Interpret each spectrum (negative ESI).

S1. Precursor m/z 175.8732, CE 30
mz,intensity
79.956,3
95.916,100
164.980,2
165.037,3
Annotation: No annotation. Retention time: 818 s.

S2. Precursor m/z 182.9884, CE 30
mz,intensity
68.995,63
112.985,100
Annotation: Ion formula C3HF6O2-; adduct and structure open. Likely class: Organooxygen compounds. Retention time: 814 s.
Annotated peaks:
68.995 CF3-
112.985 C2F3O2- (loss of CHF3)

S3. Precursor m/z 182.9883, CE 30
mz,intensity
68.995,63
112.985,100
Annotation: Ion formula C3HF6O2-; adduct and structure open. Retention time: 822 s.
Annotated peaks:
68.995 CF3-
112.985 C2F3O2- (loss of CHF3)

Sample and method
Source: Homo sapiens
MS platform: Thermo Q Exactive Orbitrap
Preparation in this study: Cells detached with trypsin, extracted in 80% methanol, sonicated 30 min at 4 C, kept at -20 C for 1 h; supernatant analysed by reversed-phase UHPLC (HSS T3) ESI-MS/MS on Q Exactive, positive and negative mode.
Sample: time: 24 h; strain: T24 bladder cancer cell line; method: negative mode, reversed phase; treatment: normoxia (control); material: cultured cells
Title: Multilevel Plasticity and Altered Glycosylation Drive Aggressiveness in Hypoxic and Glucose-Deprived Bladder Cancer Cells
